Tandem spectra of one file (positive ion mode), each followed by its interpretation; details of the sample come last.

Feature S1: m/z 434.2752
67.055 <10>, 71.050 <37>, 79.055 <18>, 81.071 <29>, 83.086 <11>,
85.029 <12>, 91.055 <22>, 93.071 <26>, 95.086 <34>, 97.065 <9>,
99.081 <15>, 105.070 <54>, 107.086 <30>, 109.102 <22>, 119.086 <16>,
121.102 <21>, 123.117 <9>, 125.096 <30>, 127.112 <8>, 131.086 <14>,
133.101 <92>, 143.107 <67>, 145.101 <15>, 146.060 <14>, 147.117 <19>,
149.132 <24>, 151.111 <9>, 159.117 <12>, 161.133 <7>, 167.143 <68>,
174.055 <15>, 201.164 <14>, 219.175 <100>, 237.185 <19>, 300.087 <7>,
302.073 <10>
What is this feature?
C21H40NO8+; most likely C21H36O8 as [M+NH4]+. No structure assigned. Collision energy 27.5.
Annotated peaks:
  237.185 C15H25O2+
  219.175 C15H23O+
  201.164 C15H21+
  174.055 C10H8NO2+
  167.143 C11H19O+
  161.133 C12H17+
  159.117 C12H15+
  151.111 C10H15O+
  149.132 C11H17+
  147.117 C11H15+
  145.101 C11H13+
  143.107 C8H15O2+
  133.101 C10H13+
  131.086 C10H11+
  127.112 C8H15O+
  125.096 C8H13O+
  123.117 C9H15+
  121.102 C9H13+
  119.086 C9H11+
  109.102 C8H13+
  107.086 C8H11+
  105.070 C8H9+
  99.081 C6H11O+
  97.065 C6H9O+
  95.086 C7H11+
  93.071 C7H9+
  91.055 C7H7+
  85.029 C4H5O2+
  83.086 C6H11+
  81.071 C6H9+
  79.055 C6H7+
  71.050 C4H7O+
  67.055 C5H7+

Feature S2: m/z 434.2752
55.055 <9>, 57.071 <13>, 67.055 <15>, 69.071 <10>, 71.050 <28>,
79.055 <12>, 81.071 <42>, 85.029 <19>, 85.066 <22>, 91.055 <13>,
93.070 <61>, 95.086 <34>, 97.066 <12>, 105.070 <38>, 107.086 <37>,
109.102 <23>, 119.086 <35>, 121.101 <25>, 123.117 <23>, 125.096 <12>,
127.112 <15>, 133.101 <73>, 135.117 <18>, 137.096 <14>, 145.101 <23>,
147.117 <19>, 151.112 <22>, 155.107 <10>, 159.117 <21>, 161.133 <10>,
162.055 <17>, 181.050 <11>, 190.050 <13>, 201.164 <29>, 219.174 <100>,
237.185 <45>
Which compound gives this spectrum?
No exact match. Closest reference: a known compound, CC(=O)CCC1=C(C)C(OC2OC(CO)C(O)C(O)C2O)C(O)CC1(C)C ([M+NH4]+ 406.2435), shifted by +28.0313 (+C2H4). That gives C21H36O8 ([M+NH4]+). The formula is firmer than the structure. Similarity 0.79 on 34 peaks. Collision energy 27.5.
Annotated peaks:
  237.185 C15H25O2+
  219.174 C15H23O+
  201.164 C15H21+
  161.133 C12H17+
  159.117 C12H15+
  151.112 C10H15O+
  147.117 C11H15+
  145.101 C11H13+
  137.096 C9H13O+
  135.117 C10H15+
  133.101 C10H13+
  127.112 C8H15O+
  125.096 C8H13O+
  123.117 C9H15+
  121.101 C9H13+
  119.086 C9H11+
  109.102 C8H13+
  107.086 C8H11+
  105.070 C8H9+
  97.066 C6H9O+
  95.086 C7H11+
  93.070 C7H9+
  91.055 C7H7+
  85.066 C5H9O+
  85.029 C4H5O2+
  81.071 C6H9+
  79.055 C6H7+
  71.050 C4H7O+
  69.071 C5H9+
  67.055 C5H7+
  55.055 C4H7+

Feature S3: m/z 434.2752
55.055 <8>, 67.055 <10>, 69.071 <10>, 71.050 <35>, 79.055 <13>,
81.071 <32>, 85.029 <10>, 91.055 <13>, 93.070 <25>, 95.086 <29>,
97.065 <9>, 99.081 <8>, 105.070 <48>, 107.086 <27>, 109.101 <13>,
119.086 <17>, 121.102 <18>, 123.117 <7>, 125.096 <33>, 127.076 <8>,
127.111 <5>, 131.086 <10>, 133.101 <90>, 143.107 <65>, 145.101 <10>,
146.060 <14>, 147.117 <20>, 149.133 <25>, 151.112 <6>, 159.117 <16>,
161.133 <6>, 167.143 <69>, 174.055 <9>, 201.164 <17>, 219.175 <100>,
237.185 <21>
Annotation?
C21H40NO8+; most likely C21H36O8 as [M+NH4]+. No structure assigned. Collision energy 27.5.
Annotated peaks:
  237.185 C15H25O2+
  219.175 C15H23O+
  201.164 C15H21+
  174.055 C10H8NO2+
  167.143 C11H19O+
  161.133 C12H17+
  159.117 C12H15+
  151.112 C10H15O+
  149.133 C11H17+
  147.117 C11H15+
  145.101 C11H13+
  143.107 C8H15O2+
  133.101 C10H13+
  131.086 C10H11+
  127.111 C8H15O+
  127.076 C7H11O2+
  125.096 C8H13O+
  123.117 C9H15+
  121.102 C9H13+
  119.086 C9H11+
  109.101 C8H13+
  107.086 C8H11+
  105.070 C8H9+
  99.081 C6H11O+
  97.065 C6H9O+
  95.086 C7H11+
  93.070 C7H9+
  91.055 C7H7+
  85.029 C4H5O2+
  81.071 C6H9+
  79.055 C6H7+
  71.050 C4H7O+
  69.071 C5H9+
  67.055 C5H7+
  55.055 C4H7+

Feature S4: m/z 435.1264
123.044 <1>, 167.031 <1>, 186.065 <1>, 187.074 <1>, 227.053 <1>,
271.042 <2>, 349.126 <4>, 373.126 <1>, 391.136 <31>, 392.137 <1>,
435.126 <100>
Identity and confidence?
C19H24NaO10+; most likely C19H24O10 as [M+Na]+. No structure assigned. Collision energy 27.5.
Ranked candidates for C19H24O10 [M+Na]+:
  C=CCc1ccc(OC2OC(COC(=O)CC(=O)O)C(O)C(O)C2O)c(OC)c1: 45%
  other: 55%
Annotated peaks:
  435.126 precursor
  391.136 C18H24NaO8+ (CO2 lost)
  349.126 C16H22NaO7+ (C3H2O3 lost)
  271.042 C9H12NaO8+
  227.053 C8H12NaO6+

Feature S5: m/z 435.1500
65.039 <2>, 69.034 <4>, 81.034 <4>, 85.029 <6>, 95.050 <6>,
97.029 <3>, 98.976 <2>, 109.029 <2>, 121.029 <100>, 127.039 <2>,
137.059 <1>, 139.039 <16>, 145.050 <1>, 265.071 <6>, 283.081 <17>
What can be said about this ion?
C18H27O12+; most likely C18H26O12 as [M+H]+. No structure assigned. Collision energy 27.5.
Ranked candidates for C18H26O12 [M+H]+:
  O=C(OCC1OC(OCC(O)C(O)C(O)CO)C(O)C(O)C1O)c1ccc(O)cc1: 12%
  other: 88%
Annotated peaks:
  283.081 C13H15O7+
  139.039 C7H7O3+
  121.029 C7H5O2+
  95.050 C6H7O+
  85.029 C4H5O2+
  81.034 C5H5O+
  69.034 C4H5O+

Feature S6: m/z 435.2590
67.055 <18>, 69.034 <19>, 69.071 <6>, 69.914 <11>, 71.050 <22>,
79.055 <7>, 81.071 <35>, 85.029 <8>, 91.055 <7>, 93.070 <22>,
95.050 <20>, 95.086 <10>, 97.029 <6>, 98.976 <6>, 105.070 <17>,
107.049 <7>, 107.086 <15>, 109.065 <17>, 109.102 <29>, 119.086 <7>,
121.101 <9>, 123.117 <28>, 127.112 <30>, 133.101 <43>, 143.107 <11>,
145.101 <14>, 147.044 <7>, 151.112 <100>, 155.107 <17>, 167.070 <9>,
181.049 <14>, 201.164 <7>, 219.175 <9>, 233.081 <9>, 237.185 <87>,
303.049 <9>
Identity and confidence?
C21H39O9+; most likely C21H38O9 as [M+H]+. No structure assigned. Collision energy 27.5.
Annotated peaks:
  237.185 C15H25O2+
  233.081 C13H13O4+
  219.175 C15H23O+
  201.164 C15H21+
  181.049 C9H9O4+
  167.070 C9H11O3+
  155.107 C9H15O2+
  151.112 C10H15O+
  147.044 C9H7O2+
  145.101 C11H13+
  143.107 C8H15O2+
  133.101 C10H13+
  127.112 C8H15O+
  123.117 C9H15+
  121.101 C9H13+
  119.086 C9H11+
  109.102 C8H13+
  109.065 C7H9O+
  107.086 C8H11+
  107.049 C7H7O+
  105.070 C8H9+
  97.029 C5H5O2+
  95.086 C7H11+
  95.050 C6H7O+
  93.070 C7H9+
  91.055 C7H7+
  85.029 C4H5O2+
  81.071 C6H9+
  79.055 C6H7+
  71.050 C4H7O+
  69.071 C5H9+
  69.034 C4H5O+
  67.055 C5H7+

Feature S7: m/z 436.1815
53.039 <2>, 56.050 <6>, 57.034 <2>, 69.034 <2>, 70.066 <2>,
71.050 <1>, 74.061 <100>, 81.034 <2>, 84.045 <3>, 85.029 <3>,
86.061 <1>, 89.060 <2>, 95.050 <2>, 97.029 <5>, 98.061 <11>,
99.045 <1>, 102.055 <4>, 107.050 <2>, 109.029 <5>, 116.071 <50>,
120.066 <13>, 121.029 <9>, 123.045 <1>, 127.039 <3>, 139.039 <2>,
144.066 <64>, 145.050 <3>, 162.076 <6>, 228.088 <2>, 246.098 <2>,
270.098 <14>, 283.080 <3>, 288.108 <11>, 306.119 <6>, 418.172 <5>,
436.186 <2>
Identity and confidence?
Ion formula probably C18H30NO11+. Collision energy 27.5.
Annotated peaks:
  436.186 precursor
  418.172 C18H28NO10+ (H2O lost)
  306.119 C12H20NO8+
  288.108 C12H18NO7+
  270.098 C12H16NO6+
  162.076 C6H12NO4+
  144.066 C6H10NO3+
  121.029 C7H5O2+
  120.066 C4H10NO3+
  116.071 C5H10NO2+
  109.029 C6H5O2+
  98.061 C5H8NO+
  97.029 C5H5O2+
  74.061 C3H8NO+
  56.050 C3H6N+

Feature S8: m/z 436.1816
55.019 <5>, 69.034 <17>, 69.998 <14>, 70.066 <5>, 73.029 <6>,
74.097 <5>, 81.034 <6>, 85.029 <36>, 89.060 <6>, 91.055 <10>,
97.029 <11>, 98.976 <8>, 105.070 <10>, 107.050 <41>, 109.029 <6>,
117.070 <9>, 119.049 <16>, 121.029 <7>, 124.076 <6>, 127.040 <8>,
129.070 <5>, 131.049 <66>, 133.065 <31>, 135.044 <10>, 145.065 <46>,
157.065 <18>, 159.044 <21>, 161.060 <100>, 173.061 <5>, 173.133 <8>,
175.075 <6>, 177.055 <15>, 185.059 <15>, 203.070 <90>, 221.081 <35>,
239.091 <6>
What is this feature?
C18H30NO11+; most likely C18H26O11 as [M+NH4]+. No structure assigned. Collision energy 27.5.
Ranked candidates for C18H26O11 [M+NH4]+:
  OCC1OC(Oc2cccc(C3OC(CO)C(O)C(O)C3O)c2)C(O)C(O)C1O: 9%
  OCC1OC(OC2C(CO)OC(O)(c3ccccc3)C(O)C2O)C(O)C(O)C1O: 6%
  OCC1OC(OC2C(O)C(CO)OC(c3ccc(O)cc3)C2O)C(O)C(O)C1O: 6%
  OCC1OC(Oc2ccccc2C2OC(CO)C(O)C(O)C2O)C(O)C(O)C1O (in silico): 5%
  OCC1OC(OC2C(O)C(CO)OC(c3cccc(O)c3)C2O)C(O)C(O)C1O: 5%
  other: 69%
Annotated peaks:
  239.091 C12H15O5+
  221.081 C12H13O4+
  203.070 C12H11O3+
  185.059 C12H9O2+
  177.055 C10H9O3+
  175.075 C11H11O2+
  173.133 C13H17+
  173.061 C11H9O2+
  161.060 C10H9O2+
  159.044 C10H7O2+
  157.065 C11H9O+
  145.065 C10H9O+
  135.044 C8H7O2+
  133.065 C9H9O+
  131.049 C9H7O+
  129.070 C10H9+
  127.040 C6H7O3+
  121.029 C7H5O2+
  119.049 C8H7O+
  117.070 C9H9+
  109.029 C6H5O2+
  107.050 C7H7O+
  105.070 C8H9+
  97.029 C5H5O2+
  91.055 C7H7+
  89.060 C4H9O2+
  85.029 C4H5O2+
  81.034 C5H5O+
  73.029 C3H5O2+
  69.034 C4H5O+
  55.019 C3H3O+

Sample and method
Species named by the depositors: Salix chienii
MS platform: Q Exactive
Project: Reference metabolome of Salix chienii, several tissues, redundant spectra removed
